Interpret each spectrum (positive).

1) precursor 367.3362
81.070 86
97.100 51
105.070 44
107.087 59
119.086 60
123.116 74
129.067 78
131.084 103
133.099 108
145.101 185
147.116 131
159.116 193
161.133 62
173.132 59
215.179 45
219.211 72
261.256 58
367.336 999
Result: Composition C27H43+; not identified further. RT = 7.8 min.
Assigned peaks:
367.336 = C27H43+ (precursor)
219.211 = C16H27+
215.179 = C16H23+
173.132 = C13H17+
161.133 = C12H17+
159.116 = C12H15+
147.116 = C11H15+
145.101 = C11H13+
123.116 = C9H15+
119.086 = C9H11+
105.070 = C8H9+
97.100 = C7H13+
81.070 = C6H9+
Structure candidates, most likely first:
0.20 CC(C)=CCCC(C)C1CCC2C3CC=C4C=CCCC4(C)C3CCC12C as [M+H]+
0.04 CC(C)CCCC(C)C1CCC2C3C=CC4=CC=CCC4(C)C3CCC12C as [M+H]+
0.04 C=C(CC)C(C)CC1CCC2C3CC=C4C=C(C)CCC4(C)C3CCC12C as [M+H]+
0.04 20S-Hydroxycholesterol, CC(C)CCCC(C)(O)C1CCC2C3CC=C4CC(O)CCC4(C)C3CCC21C as [M+H-2H2O]+
0.68 none of these

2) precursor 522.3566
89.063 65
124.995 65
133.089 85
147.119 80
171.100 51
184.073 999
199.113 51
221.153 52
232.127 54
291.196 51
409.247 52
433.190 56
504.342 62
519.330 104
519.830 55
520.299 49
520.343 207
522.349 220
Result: Composition C26H53NO7P+; not identified further. Likely class: Glycerophospholipids. RT = 6.1 min.
Assigned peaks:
522.349 = C26H53NO7P+ (precursor)
221.153 = C14H21O2+
184.073 = C5H15NO4P+

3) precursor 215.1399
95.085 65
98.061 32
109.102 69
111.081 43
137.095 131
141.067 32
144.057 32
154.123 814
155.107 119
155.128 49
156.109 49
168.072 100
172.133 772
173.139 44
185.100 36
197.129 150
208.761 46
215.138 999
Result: Ion C10H19N2O3+, likely [M+H]+ of C10H18N2O3; structure open. RT = 2.4 min.
Assigned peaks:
215.138 = C10H19N2O3+ (precursor)
197.129 = C10H17N2O2+ loss of H2O
172.133 = C9H18NO2+ loss of HNCO
155.107 = C9H15O2+ loss of CH4N2O
154.123 = C9H16NO+ loss of CH3NO2
111.081 = C7H11O+
109.102 = C8H13+
95.085 = C7H11+
Structure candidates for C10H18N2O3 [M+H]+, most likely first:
0.38 Dethiobiotin, CC1NC(=O)NC1CCCCCC(=O)O
0.16 2-[1-[(carbamoylamino)methyl]cyclohexyl]acetic acid, NC(=O)NCC1(CC(=O)O)CCCCC1
0.46 none of these

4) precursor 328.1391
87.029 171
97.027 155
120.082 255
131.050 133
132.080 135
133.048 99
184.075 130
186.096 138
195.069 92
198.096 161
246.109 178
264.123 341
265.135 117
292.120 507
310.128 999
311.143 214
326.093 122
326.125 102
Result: Ion C15H22NO7+, likely [M+H]+ of C15H21NO7; structure open. RT = 0.5 min.
Assigned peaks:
310.128 = C15H20NO6+ loss of H2O
264.123 = C14H18NO4+ loss of CH2O2 + H2O
184.075 = C12H10NO+
132.080 = C9H10N+
120.082 = C8H10N+
Structure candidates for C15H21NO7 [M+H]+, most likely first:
0.15 O=CC(NC(Cc1ccccc1)C(=O)O)C(O)C(O)C(O)CO
0.85 none of these

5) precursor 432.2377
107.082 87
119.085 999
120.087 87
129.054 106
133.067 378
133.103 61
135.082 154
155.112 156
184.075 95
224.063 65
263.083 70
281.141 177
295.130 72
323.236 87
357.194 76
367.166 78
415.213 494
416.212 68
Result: Composition C24H34NO6+; not identified further. RT = 5.0 min.
Assigned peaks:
415.213 = C24H31O6+ loss of NH3
323.236 = C23H31O+
281.141 = C18H19NO2+•
129.054 = C6H9O3+
119.085 = C9H11+
